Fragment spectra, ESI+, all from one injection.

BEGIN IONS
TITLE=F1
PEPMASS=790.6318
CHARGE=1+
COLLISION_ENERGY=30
184.073 999 C5H15NO4P+
END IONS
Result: The ion is C44H89NO8P+. Estimated probability 1.00. Retention time: 16.6 min.

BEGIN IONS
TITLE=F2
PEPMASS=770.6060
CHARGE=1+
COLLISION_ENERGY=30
81.070 122 C6H9+
83.085 446 C6H11+
85.101 99 C6H13+
88.112 338 C5H14N+
95.085 98 C7H11+
97.101 438 C7H13+
109.101 85 C8H13+
111.117 217 C8H15+
125.133 104 C9H17+
127.919 48
184.074 112 C5H15NO4P+
209.117 52 C12H17O3+
250.252 254 C17H32N+
321.314 75 C22H41O+
334.312 131
629.587 999 C42H77O3+ (C2H8NO4P lost)
630.592 69
END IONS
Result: The ion is C44H85NO7P+. Estimated probability 0.97. Retention time: 16.6 min.

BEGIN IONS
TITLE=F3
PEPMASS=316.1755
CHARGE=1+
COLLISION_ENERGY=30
102.091 999 C5H12NO+
104.081 752
111.045 971 C6H7O2+
165.090 828 C10H13O2+ (C5H13NO4 lost)
180.193 771
END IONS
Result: The ion is C15H26NO6+. This ion alone may not settle the call. Estimated probability 0.90. Retention time: 16.6 min.

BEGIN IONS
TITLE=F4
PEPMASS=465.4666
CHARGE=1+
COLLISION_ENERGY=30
57.070 684 C4H9+
69.070 582 C5H9+
71.085 404 C5H11+
83.085 472 C6H11+
85.101 417 C6H13+
97.101 999 C7H13+
111.117 624 C8H15+
123.080 143 C8H11O+
125.133 220 C9H17+
242.022 149
268.740 152
END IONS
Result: Ion formula probably C31H61O2+. Estimated probability 0.62. Retention time: 16.6 min.

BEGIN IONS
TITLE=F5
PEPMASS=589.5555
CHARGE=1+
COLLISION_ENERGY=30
67.054 501 C5H7+
69.033 376 C4H5O+
69.070 620 C5H9+
71.085 210 C5H11+
79.054 205 C6H7+
81.070 788 C6H9+
83.085 576 C6H11+
85.101 134 C6H13+
93.070 290 C7H9+
95.085 999 C7H11+
97.064 427 C6H9O+
97.101 747 C7H13+
107.086 379 C8H11+
109.101 600 C8H13+
111.080 75 C7H11O+
111.117 259 C8H15+
121.101 590 C9H13+
123.117 295 C9H15+
125.132 76 C9H17+
135.117 639 C10H15+
137.133 128 C10H17+
149.132 277 C11H17+
151.148 94 C11H19+
163.148 110 C12H19+
247.241 88 C18H31+
251.237 69 C17H31O+
265.252 176 C18H33O+
307.300 966 C21H39O+
END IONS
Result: Ion formula probably C39H73O3+. Estimated probability 0.89. Retention time: 16.6 min.

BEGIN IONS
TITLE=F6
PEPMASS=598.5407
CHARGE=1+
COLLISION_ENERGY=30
74.096 683
85.952 213
88.112 251
313.273 999 C19H37O3+
325.273 770 C20H37O3+
563.503 228 C36H67O4+ (H2O + NH3 lost)
END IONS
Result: The ion is C36H72NO5+. Estimated probability 1.00. Retention time: 16.6 min.

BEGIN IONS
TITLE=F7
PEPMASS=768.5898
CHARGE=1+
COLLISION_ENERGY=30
81.070 87 C6H9+
94.952 60 O4P+
95.086 96 C7H11+
109.101 80 C8H13+
121.101 59 C9H13+
173.136 50
184.074 100 C5H15NO4P+
250.254 87
321.210 54
363.290 999 C23H39O3+
406.308 176 C21H45NO4P+
416.206 46
504.274 55
729.185 69
END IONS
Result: C44H83NO7P+; most likely C44H82NO7P as [M+H]+. No structure assigned. Estimated probability 0.95. Retention time: 16.6 min.

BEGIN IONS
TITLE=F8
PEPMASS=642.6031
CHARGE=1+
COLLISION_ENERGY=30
238.252 99 C16H32N+
250.253 411 C17H32N+
251.236 151 C17H31O+
256.263 37
268.263 977 C17H34NO+
286.274 403 C17H36NO2+
304.283 43 C17H38NO3+
356.353 91 C22H46NO2+
588.571 74 C39H74NO2+ (3 H2O lost)
606.582 269 C39H76NO3+ (2 H2O lost)
624.592 999 C39H78NO4+ (H2O lost)
625.595 74
END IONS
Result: [M+H]+ of Cer 39:0;O4, C39H79NO5. Estimated probability 0.99. Retention time: 16.7 min.

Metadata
Species: Caenorhabditis elegans
Acquired on: Thermo Orbitrap ID-X Tribrid
Method: positive mode lipidomics, C18
Medium: NGM plates with OP50, 51 mM NaCl
Material: whole worms (day 1 adults)
Genotype: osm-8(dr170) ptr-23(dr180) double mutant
Time: day 1 adult
Sample: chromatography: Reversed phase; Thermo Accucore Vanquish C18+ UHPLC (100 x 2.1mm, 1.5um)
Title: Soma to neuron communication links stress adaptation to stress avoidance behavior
